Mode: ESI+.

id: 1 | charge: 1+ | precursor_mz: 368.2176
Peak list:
86.0975 ... 17 = C5H12N+
110.0704 ... 11 = C5H8N3+
112.0777 ... 27
116.0709 ... 33 = C5H10NO2+
120.0793 ... 13
133.1041 ... 7
136.0753 ... 8 = C8H10NO+
140.0701 ... 100 = C7H10NO2+
148.0736 ... 9
149.0816 ... 8 = C6H13O4+
159.1165 ... 8 = C12H15+
166.0868 ... 76 = C9H12NO2+
171.1145 ... 9
173.1288 ... 40 = C8H17N2O2+
174.1285 ... 10 = C12H16N+
201.1233 ... 62 = C9H17N2O3+
213.1367 ... 8
217.1299 ... 8
225.1619 ... 32
228.0322 ... 9
235.1055 ... 12
249.1546 ... 9
253.1541 ... 84 = C13H21N2O3+
254.1554 ... 15
273.1581 ... 10
287.2035 ... 9
291.1701 ... 71 = C16H23N2O3+ loss of C2H7NO2
297.2167 ... 8 = C16H29N2O3+ loss of C2HNO2
303.1945 ... 12 = C17H25N3O2+•
315.1956 ... 8
348.1841 ... 8
349.2060 ... 15
351.2249 ... 9
352.2110 ... 7
360.2017 ... 7
366.2008 ... 37
-> Likely formula C18H29N3O5 ([M+H]+, ion C18H30N3O5+). (p = 0.92). It comes off at 172 s.
Chance of each structure for C18H29N3O5 [M+H]+: CCC(C)C(NC(=O)C1CCCN1C(C)=O)C(=O)N1CCCC1C(=O)O (in silico) 0.09; CC(=O)N1CCCC1C(=O)NC(CC(C)C)C(=O)N1CCCC1C(=O)O (in silico) 0.05; none of these 0.86

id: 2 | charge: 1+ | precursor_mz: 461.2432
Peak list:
86.0979 ... 5
113.0670 ... 2
116.0715 ... 4
120.0815 ... 3
129.1003 ... 3
132.1048 ... 5
157.0970 ... 18 = C7H13N2O2+
169.1322 ... 3
180.1032 ... 2
181.1069 ... 3
197.1304 ... 2
200.1389 ... 2
203.0786 ... 2
204.1360 ... 2
205.1004 ... 13
214.1241 ... 2
215.1349 ... 5
216.1230 ... 2
228.1379 ... 2
229.1049 ... 2
229.1542 ... 100 = C11H21N2O3+
230.1577 ... 10
233.0912 ... 3
263.1366 ... 5
304.0361 ... 2
328.1858 ... 2
330.1407 ... 2
360.1852 ... 3
410.1932 ... 2
426.2741 ... 2
441.2703 ... 2
458.2456 ... 2
458.2886 ... 2
459.1958 ... 2
459.2577 ... 10
461.2409 ... 33 = C20H37N4O6S+ precursor
-> Likely formula C20H36N4O6S ([M+H]+, ion C20H37N4O6S+). Likely class: Carboxylic acids and derivatives. (p = 0.93). It comes off at 174 s.
Chance of each structure for C20H36N4O6S [M+H]+: CCC(C)C(NC(=O)C1CCCN1C(=O)C(CCSC)NC(=O)C(N)C(C)O)C(=O)O (in silico) 0.13; CSCCC(NC(=O)C(N)C(C)O)C(=O)N1CCCC1C(=O)NC(CC(C)C)C(=O)O (in silico) 0.06; none of these 0.81

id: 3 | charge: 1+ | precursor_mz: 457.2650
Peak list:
86.0988 ... 24
116.0716 ... 24 = C5H10NO2+
121.0827 ... 6
147.0449 ... 6 = C9H7O2+
159.0928 ... 10 = C10H11N2+
170.1170 ... 16 = C9H16NO2+
173.1294 ... 8 = C8H17N2O2+
197.1275 ... 12 = C10H17N2O2+
203.1238 ... 6
205.1033 ... 11
215.1395 ... 100 = C10H19N2O3+
216.1377 ... 9 = C14H18NO+
223.0736 ... 8
225.1270 ... 14 = C16H17O+
229.1536 ... 26 = C11H21N2O3+
242.0801 ... 7
243.1329 ... 64 = C11H19N2O4+
245.1099 ... 5 = C5H17N4O7+
256.0886 ... 7
265.1878 ... 6 = C10H25N4O4+
311.1820 ... 6 = C12H27N2O7+
324.1722 ... 7 = C19H22N3O2+
324.2026 ... 5 = C14H30NO7+
342.1694 ... 8 = C20H24NO4+
342.2019 ... 68 = C16H28N3O5+
343.2015 ... 6 = C20H27N2O3+
344.2036 ... 6
360.1874 ... 9
369.2317 ... 5
373.1948 ... 9
390.2220 ... 6 = C17H32N3O7+ loss of C4H5N
394.1909 ... 5
439.2598 ... 5
455.1939 ... 18
455.2421 ... 18
457.2708 ... 28 = C21H37N4O7+ precursor
-> Likely formula C21H36N4O7 ([M+H]+, ion C21H37N4O7+). (p = 0.91). It comes off at 181 s.
Chance of each structure for C21H36N4O7 [M+H]+: CC(C)CC(NC(=O)C(N)CCC(=O)O)C(=O)NC(C(=O)N1CCCC1C(=O)O)C(C)C (in silico) 0.07; CCC(C)C(NC(=O)C(N)CCC(=O)O)C(=O)NC(C(=O)N1CCCC1C(=O)O)C(C)C (in silico) 0.06; none of these 0.87

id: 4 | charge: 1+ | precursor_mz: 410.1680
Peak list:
120.0800 ... 13 = C8H10N+
127.0675 ... 3
136.0745 ... 4
139.0494 ... 3 = C6H7N2O2+
140.1435 ... 2 = C9H18N+
167.1206 ... 4
169.1331 ... 5 = C9H17N2O+
176.1439 ... 3 = C12H18N+
180.1021 ... 3 = C10H14NO2+
191.0769 ... 3
202.0797 ... 3 = C5H13N3NaO4+
227.1414 ... 3 = C14H20NaO+
241.1209 ... 2 = C14H18NaO2+
244.1332 ... 3 = C15H18NO2+
249.1237 ... 4
253.2341 ... 3
263.1386 ... 3 = C14H19N2O3+
267.1087 ... 3
280.1429 ... 3 = C15H19N3NaO+
293.1286 ... 5 = C18H17N2O2+
301.1081 ... 3 = C17H17O5+
303.1629 ... 3
311.1492 ... 3
313.1145 ... 19 = C15H18N2NaO4+ loss of C5H7NO
314.1204 ... 5
325.1550 ... 3 = C19H21N2O3+ loss of CH4NNaO2
333.2054 ... 3
355.1628 ... 3 = C18H24N2NaO4+ loss of C2HNO
382.1660 ... 4
391.2393 ... 3
393.1753 ... 4
393.2137 ... 3
408.1907 ... 8
408.2486 ... 5
408.3086 ... 3
410.1706 ... 100 = C20H25N3NaO5+ precursor
-> Likely formula C20H25N3O5 ([M+Na]+, ion C20H25N3NaO5+). This ion alone may not settle the call. (p = 0.90). It comes off at 184 s.

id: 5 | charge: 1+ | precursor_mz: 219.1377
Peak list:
115.0527 ... 1
119.9666 ... 1
121.0590 ... 1
122.0715 ... 1
131.0870 ... 2
135.0808 ... 2 = C9H11O+ loss of C5H8O
137.0611 ... 1
141.0693 ... 1 = C11H9+ loss of C3H10O2
145.0993 ... 1
149.0576 ... 2
149.0969 ... 5 = C10H13O+ loss of C4H6O
149.1330 ... 1 = C11H17+ loss of C3H2O2
159.0834 ... 1
160.0566 ... 1
161.0939 ... 1
163.0773 ... 3
164.0838 ... 12 = C10H12O2+•
165.0288 ... 1
165.0921 ... 3 = C10H13O2+ loss of C4H6
169.0706 ... 1
173.0468 ... 1
173.0843 ... 2
177.0916 ... 21 = C11H13O2+ loss of C3H6
179.0751 ... 1
182.0626 ... 1
187.0629 ... 2
191.0244 ... 1
191.0767 ... 1
191.1069 ... 2 = C12H15O2+ loss of C2H4
195.0624 ... 1
196.0590 ... 4
197.0771 ... 1
203.1104 ... 4
208.0560 ... 1
210.1029 ... 1
219.1372 ... 100 = C14H19O2+ precursor
-> The ion is C14H19O2+. (p = 0.96). It comes off at 187 s.

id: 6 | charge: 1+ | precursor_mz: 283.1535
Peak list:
99.0799 ... 2
115.0554 ... 1
121.0998 ... 1
123.0423 ... 2
131.0867 ... 2
135.0840 ... 2
137.0613 ... 2
149.0600 ... 2
149.0956 ... 1
159.0809 ... 1
161.1005 ... 2
162.0699 ... 1
163.0762 ... 6 = C10H11O2+
164.0839 ... 4
165.0910 ... 8 = C10H13O2+
166.0920 ... 1
172.0921 ... 1
177.0906 ... 14 = C11H13O2+
178.0699 ... 2
178.0992 ... 12 = C11H14O2+•
179.1060 ... 2
189.1271 ... 21 = C13H17O+ loss of C2H6O4
190.1304 ... 4
191.1052 ... 4
193.0854 ... 6 = C11H13O3+ loss of C4H10O2
201.1269 ... 1
217.1225 ... 4 = C14H17O2+ loss of CH6O3
218.1266 ... 3
219.1376 ... 100 = C14H19O2+ loss of CH2O2 + H2O
220.1422 ... 20
221.1509 ... 1
235.1327 ... 7 = C14H19O3+ loss of CH4O2
236.1404 ... 2
237.1402 ... 1
247.1350 ... 5
265.1417 ... 2
-> Likely formula C15H22O5 ([M+H]+, ion C15H23O5+). (p = 0.96). It comes off at 187 s.

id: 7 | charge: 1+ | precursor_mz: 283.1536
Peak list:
91.0549 ... 3
121.0621 ... 2
124.0529 ... 2
137.0617 ... 8
145.0665 ... 2
146.0712 ... 2
149.0622 ... 2
149.0975 ... 3
161.0947 ... 1
162.0655 ... 2
163.0756 ... 10 = C10H11O2+
164.0865 ... 3
165.0902 ... 9 = C10H13O2+
166.0939 ... 2
169.0962 ... 2
177.0916 ... 24 = C11H13O2+
178.0978 ... 11
179.1031 ... 5
186.1006 ... 2
189.1262 ... 30
190.1313 ... 4
191.1066 ... 8 = C12H15O2+ loss of C3H8O3
193.0854 ... 7 = C11H13O3+ loss of C4H10O2
195.1734 ... 2
199.1582 ... 2
217.1236 ... 8 = C14H17O2+ loss of CH6O3
219.1377 ... 100 = C14H19O2+ loss of CH2O2 + H2O
220.1407 ... 19
221.1410 ... 3
235.1317 ... 9 = C14H19O3+ loss of CH4O2
247.1376 ... 1
248.1322 ... 2
265.1451 ... 3
265.1842 ... 2
281.1129 ... 2
281.1474 ... 2
-> Likely formula C15H22O5 ([M+H]+, ion C15H23O5+). (p = 0.96). It comes off at 188 s.

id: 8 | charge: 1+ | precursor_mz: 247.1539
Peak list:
76.0415 ... 1
79.0556 ... 2
81.0724 ... 4
91.0546 ... 2
92.0615 ... 1
116.0783 ... 2
121.1049 ... 2
123.1181 ... 2
129.0499 ... 2
133.0543 ... 1
146.9716 ... 1
147.1154 ... 8
157.1018 ... 2
162.0415 ... 2
162.0724 ... 1
165.1268 ... 9 = C11H17O+ loss of CH6O4
175.1103 ... 8
183.1379 ... 7 = C11H19O2+ loss of CH2O2 + H2O
193.1189 ... 13
194.1272 ... 3
196.0171 ... 2
201.0795 ... 2
205.0551 ... 2
207.0296 ... 2
210.0954 ... 2
211.1315 ... 15
221.0350 ... 1
225.0951 ... 1
228.1606 ... 1
229.1085 ... 8
229.1429 ... 100 = C12H21O4+ loss of H2O
230.1444 ... 12
234.0473 ... 2
240.1080 ... 1
243.0382 ... 1
243.1053 ... 1
-> The ion is C12H23O5+. This ion alone may not settle the call. (p = 0.95). It comes off at 196 s.

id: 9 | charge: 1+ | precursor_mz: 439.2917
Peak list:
86.0985 ... 16
107.0889 ... 4
110.0720 ... 5 = C5H8N3+
116.0725 ... 18
120.0793 ... 4
134.0213 ... 4
135.0813 ... 4 = C9H11O+
145.0684 ... 4
153.1057 ... 5
155.0833 ... 4
168.0799 ... 5 = C12H10N+
183.1482 ... 32 = C10H19N2O+
200.1258 ... 7
208.0643 ... 5
210.1597 ... 7 = C11H20N3O+
211.1444 ... 77 = C11H19N2O2+
212.1492 ... 4
215.1395 ... 15 = C10H19N2O3+
228.1219 ... 14
229.1526 ... 24
253.1973 ... 7
268.1021 ... 6
277.1534 ... 5 = C15H21N2O3+
324.2229 ... 27
326.2065 ... 24 = C16H28N3O4+
327.1948 ... 16
328.1923 ... 4 = C20H26NO3+
351.2338 ... 5
386.2691 ... 7
387.2553 ... 5
401.2481 ... 4
403.2429 ... 4
405.2712 ... 5
437.2082 ... 5
437.2552 ... 7
439.2926 ... 100 = C22H39N4O5+ precursor
-> Likely formula C22H38N4O5 ([M+H]+, ion C22H39N4O5+). (p = 0.94). It comes off at 197 s.
Chance of each structure for C22H38N4O5 [M+H]+: CCC(C)C(N)C(=O)N1CCCC1C(=O)NC(CC(C)C)C(=O)N1CCCC1C(=O)O (in silico) 0.05; CC(C)CC(N)C(=O)N1CCCC1C(=O)NC(CC(C)C)C(=O)N1CCCC1C(=O)O (in silico) 0.04; CCC(C)C(NC(=O)C1CCCN1C(=O)C(N)CC(C)C)C(=O)N1CCCC1C(=O)O (in silico) 0.03; none of these 0.88

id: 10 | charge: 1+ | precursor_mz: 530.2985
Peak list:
86.0965 ... 3
101.1131 ... 2
116.0706 ... 3
120.0817 ... 5 = C8H10N+
127.0875 ... 17 = C6H11N2O+
128.0895 ... 2
129.0686 ... 3
155.0828 ... 23
156.0809 ... 3
165.0497 ... 2
180.1018 ... 2
201.1200 ... 2
215.1352 ... 2
217.1332 ... 4 = C13H17N2O+
227.1410 ... 2
229.1544 ... 88 = C11H21N2O3+
230.1570 ... 10
231.1440 ... 2
252.1356 ... 2
253.0980 ... 2
256.1420 ... 2
261.1211 ... 2
274.1555 ... 4 = C15H20N3O2+
284.1279 ... 2
285.1426 ... 2
289.1529 ... 2
302.1509 ... 7 = C16H20N3O3+
376.2256 ... 3
416.2217 ... 2
457.1989 ... 2
513.2945 ... 2
527.3005 ... 2
527.7490 ... 2
528.2423 ... 2
528.3151 ... 2
530.2960 ... 100 = C27H40N5O6+ precursor
-> Likely formula C27H39N5O6 ([M+H]+, ion C27H40N5O6+). Likely class: Polypeptides. (p = 0.94). It comes off at 200 s.
Chance of each structure for C27H39N5O6 [M+H]+: CCC(C)C(NC(=O)C1CCCN1C(=O)C(Cc1ccccc1)NC(=O)C1CCCN1C(=O)CN)C(=O)O 0.49; CC(C)CC(NC(=O)C1CCCN1C(=O)C(Cc1ccccc1)NC(=O)C1CCCN1C(=O)CN)C(=O)O 0.21; none of these 0.30

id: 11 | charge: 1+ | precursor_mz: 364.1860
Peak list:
110.0608 ... 9 = C6H8NO+
114.0542 ... 7 = C5H8NO2+
116.0713 ... 16 = C5H10NO2+
120.0804 ... 4 = C8H10N+
125.0671 ... 7
128.0703 ... 10 = C6H10NO2+
153.1398 ... 4 = C9H17N2+
154.0488 ... 5
165.1324 ... 4
175.1116 ... 4 = C12H15O+
179.1174 ... 9 = C10H15N2O+
181.1352 ... 4
183.0750 ... 10
193.1338 ... 11 = C11H17N2O+
207.1091 ... 7
211.0721 ... 5 = C9H11N2O4+
211.1430 ... 8 = C11H19N2O2+
212.1290 ... 8 = C11H18NO3+
221.1277 ... 10 = C12H17N2O2+
223.1426 ... 10
239.1380 ... 26 = C12H19N2O3+
249.1241 ... 7 = C13H17N2O3+
251.1009 ... 5
267.1324 ... 4
291.1988 ... 4
292.2038 ... 6 = C16H26N3O2+ loss of C2O3
303.1694 ... 5 = C17H23N2O3+ loss of CH3NO2
311.2238 ... 4
320.1991 ... 7 = C17H26N3O3+ loss of CO2
321.2008 ... 4
331.1846 ... 4
336.1915 ... 85 = C17H26N3O4+ loss of CO
337.1948 ... 20
347.1790 ... 6
362.2024 ... 4
364.1872 ... 100 = C18H26N3O5+ precursor
-> The ion is C18H26N3O5+. (p = 0.92). It comes off at 204 s.

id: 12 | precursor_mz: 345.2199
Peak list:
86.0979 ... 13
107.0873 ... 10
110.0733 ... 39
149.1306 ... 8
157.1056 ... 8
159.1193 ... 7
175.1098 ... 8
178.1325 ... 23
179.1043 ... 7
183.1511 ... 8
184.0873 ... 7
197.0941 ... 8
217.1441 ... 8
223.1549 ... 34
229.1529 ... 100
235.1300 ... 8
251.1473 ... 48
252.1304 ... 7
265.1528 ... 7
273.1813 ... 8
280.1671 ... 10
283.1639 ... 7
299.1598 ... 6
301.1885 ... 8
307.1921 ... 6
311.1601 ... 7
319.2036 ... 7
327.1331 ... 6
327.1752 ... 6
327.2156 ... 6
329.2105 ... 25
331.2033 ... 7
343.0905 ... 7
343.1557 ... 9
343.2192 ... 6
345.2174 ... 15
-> Not annotated. It comes off at 204 s.

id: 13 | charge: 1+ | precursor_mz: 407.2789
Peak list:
95.0860 ... 9 = C7H11+
143.0852 ... 12 = C11H11+
145.1011 ... 11 = C11H13+
157.1005 ... 9 = C12H13+
159.1173 ... 12 = C12H15+
161.0944 ... 7
169.1030 ... 7
183.1186 ... 8
199.1453 ... 7
211.1477 ... 11 = C16H19+
239.1802 ... 7
255.2126 ... 6 = C19H27+
259.1722 ... 7
281.1862 ... 6
325.2506 ... 7
335.2365 ... 23 = C24H31O+ loss of H8O4
341.2453 ... 18
342.2475 ... 9
343.2637 ... 16 = C23H35O2+ loss of CH2O2 + H2O
344.2664 ... 8
351.2253 ... 9
353.2464 ... 99 = C24H33O2+ loss of 3 H2O
354.2486 ... 21
355.2213 ... 7
369.2339 ... 6
371.2569 ... 100 = C24H35O3+ loss of 2 H2O
372.2623 ... 25
373.2660 ... 6
387.2538 ... 13
388.2500 ... 8
389.2676 ... 59 = C24H37O4+ loss of H2O
390.2719 ... 12
405.1885 ... 12
405.2173 ... 15
405.2544 ... 17
407.2773 ... 20 = C24H39O5+ precursor
-> The ion is C24H39O5+. (p = 1.00). It comes off at 214 s.

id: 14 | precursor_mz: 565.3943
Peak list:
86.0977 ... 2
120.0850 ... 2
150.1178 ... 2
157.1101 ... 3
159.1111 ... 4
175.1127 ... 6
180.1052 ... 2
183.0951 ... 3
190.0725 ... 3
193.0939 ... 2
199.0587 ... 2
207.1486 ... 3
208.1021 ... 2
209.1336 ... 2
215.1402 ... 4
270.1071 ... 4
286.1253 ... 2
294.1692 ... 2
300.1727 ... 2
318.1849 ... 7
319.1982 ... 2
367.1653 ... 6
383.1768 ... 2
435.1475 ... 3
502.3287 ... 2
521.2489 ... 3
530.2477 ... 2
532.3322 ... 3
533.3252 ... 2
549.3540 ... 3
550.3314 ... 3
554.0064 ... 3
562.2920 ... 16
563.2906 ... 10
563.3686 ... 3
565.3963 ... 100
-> Unassigned. It comes off at 225 s.

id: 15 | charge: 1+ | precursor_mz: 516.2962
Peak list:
84.0455 ... 4
126.0219 ... 22 = C2H8NO3S+
130.0503 ... 26
131.0862 ... 3
149.1384 ... 4
159.0866 ... 4
159.1160 ... 4
177.1292 ... 3
199.1466 ... 5
208.0647 ... 5
213.1633 ... 3
241.1557 ... 4
241.1960 ... 6
287.1605 ... 4
309.2724 ... 4
314.1378 ... 5
317.2077 ... 3
327.2709 ... 3
337.2495 ... 23
354.1710 ... 3
355.2676 ... 4 = C21H39O2S+
409.1755 ... 4
452.2556 ... 4
462.2665 ... 43 = C26H40NO4S+ loss of 3 H2O
463.2656 ... 14
464.2588 ... 4
480.2753 ... 100 = C26H42NO5S+ loss of 2 H2O
481.2879 ... 11
482.2829 ... 11
498.2874 ... 16 = C26H44NO6S+ loss of H2O
499.3192 ... 5
503.1686 ... 3
513.2474 ... 4
513.2853 ... 5
514.2853 ... 5
516.2934 ... 13 = C26H46NO7S+ precursor
-> [M+H]+ of C26H45NO7S. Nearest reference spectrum taurohyocholic acid, C1C(O)CCC2(C)C1C(O)C(O)C1C3CCC(C(C)CCC(=O)NCCS(=O)(=O)O)C3(C)CCC12; the fit is partial, so an isomer is as likely. It comes off at 228 s.

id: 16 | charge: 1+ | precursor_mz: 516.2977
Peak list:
84.0481 ... 3
121.1027 ... 3
126.0225 ... 15 = C2H8NO3S+
130.0495 ... 32
145.0984 ... 3
159.1176 ... 7
160.0769 ... 2
161.1299 ... 3
173.1320 ... 7
175.1188 ... 3
195.1177 ... 3
199.1476 ... 6
208.0647 ... 3
223.1483 ... 3
229.1584 ... 4
243.1525 ... 3
253.1859 ... 3
297.1797 ... 3
317.2093 ... 2
319.2415 ... 3 = C24H31+
337.2517 ... 13 = C24H33O+
355.2661 ... 8 = C21H39O2S+
356.2716 ... 3
462.1944 ... 3
462.2682 ... 40 = C26H40NO4S+ loss of 3 H2O
463.2717 ... 7
464.2701 ... 4
480.2022 ... 4
480.2786 ... 100 = C26H42NO5S+ loss of 2 H2O
481.2810 ... 21
482.2806 ... 6
498.2901 ... 18 = C26H44NO6S+ loss of H2O
500.2717 ... 4
513.3195 ... 6
514.2609 ... 5
514.3209 ... 4
-> [M+H]+ of C26H45NO7S. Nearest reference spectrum taurohyocholic acid, C(=O)(CCC(C)C1CCC2C3C(O)C(O)C4CC(O)CCC4(C)C3CCC12C)NCCS(=O)(=O)O; the fit is partial, so an isomer is as likely. It comes off at 229 s.

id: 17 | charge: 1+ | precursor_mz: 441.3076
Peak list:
86.0992 ... 8
133.1016 ... 2
145.0288 ... 3
161.0878 ... 1
169.1356 ... 4
177.0541 ... 6 = C10H9O3+
180.1138 ... 2
185.0786 ... 2
199.1802 ... 9 = C11H23N2O+
202.1324 ... 3
211.1442 ... 2
215.0712 ... 2
215.1386 ... 100 = C10H19N2O3+
216.1416 ... 10
217.1430 ... 2
227.1479 ... 2
227.1801 ... 3
229.1595 ... 2
263.1288 ... 2
265.1407 ... 2
294.2263 ... 2
301.1823 ... 2
345.2721 ... 2
359.1525 ... 2
387.2513 ... 2
389.1989 ... 2
403.2449 ... 3
405.2382 ... 2
415.2969 ... 2
421.2010 ... 2
422.1954 ... 2
422.2547 ... 2
439.1606 ... 6
439.2368 ... 3
439.2961 ... 2
441.3061 ... 30 = C22H41N4O5+ precursor
-> Likely formula C22H40N4O5 ([M+H]+, ion C22H41N4O5+). (p = 0.95). It comes off at 229 s.
Chance of each structure for C22H40N4O5 [M+H]+: CC(C)CC(N)C(=O)NC(CC(C)C)C(=O)N1CCCC1C(=O)NC(C(=O)O)C(C)C (in silico) 0.05; CCC(C)C(NC(=O)C(N)CC(C)C)C(=O)N1CCCC1C(=O)NC(C(=O)O)C(C)C (in silico) 0.03; CCC(C)C(N)C(=O)NC(CC(C)C)C(=O)N1CCCC1C(=O)NC(C(=O)O)C(C)C (in silico) 0.03; none of these 0.89

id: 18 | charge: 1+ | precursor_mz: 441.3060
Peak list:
86.0972 ... 7 = C5H12N+
123.0539 ... 1
124.0380 ... 1
145.0324 ... 1
169.1357 ... 3
173.1330 ... 2
197.1350 ... 1
199.1803 ... 11 = C11H23N2O+
200.1828 ... 2
207.1058 ... 2
209.1270 ... 2
215.1387 ... 100 = C10H19N2O3+
216.1417 ... 11
227.1746 ... 5 = C12H23N2O2+
265.1103 ... 2
265.1561 ... 2
275.1625 ... 1
289.1837 ... 1
291.1730 ... 2
298.1712 ... 2
309.1835 ... 2
316.2287 ... 1
328.2353 ... 1
339.1543 ... 1
369.2352 ... 1
385.1994 ... 2
385.2387 ... 3
387.2430 ... 1
389.2669 ... 3
403.2442 ... 2
405.2575 ... 2
421.2523 ... 2
439.1750 ... 3
439.2382 ... 4
439.3056 ... 1
441.3074 ... 25 = C22H41N4O5+ precursor
-> Likely formula C22H40N4O5 ([M+H]+, ion C22H41N4O5+). (p = 0.95). It comes off at 230 s.
Chance of each structure for C22H40N4O5 [M+H]+: CC(C)CC(N)C(=O)NC(CC(C)C)C(=O)N1CCCC1C(=O)NC(C(=O)O)C(C)C (in silico) 0.05; CCC(C)C(NC(=O)C(N)CC(C)C)C(=O)N1CCCC1C(=O)NC(C(=O)O)C(C)C (in silico) 0.03; CCC(C)C(N)C(=O)NC(CC(C)C)C(=O)N1CCCC1C(=O)NC(C(=O)O)C(C)C (in silico) 0.03; none of these 0.89

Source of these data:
Sample origin: Mus musculus
MS platform: maXis
Method: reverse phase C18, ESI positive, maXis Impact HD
Extract: ethanol-water (9:1)
Material: feces
Time: 5 months
Treatment: high-fat diet
Antibiotics: none
Health: NASH driven HCC, TGFbrko
Strain: FVB
Dataset: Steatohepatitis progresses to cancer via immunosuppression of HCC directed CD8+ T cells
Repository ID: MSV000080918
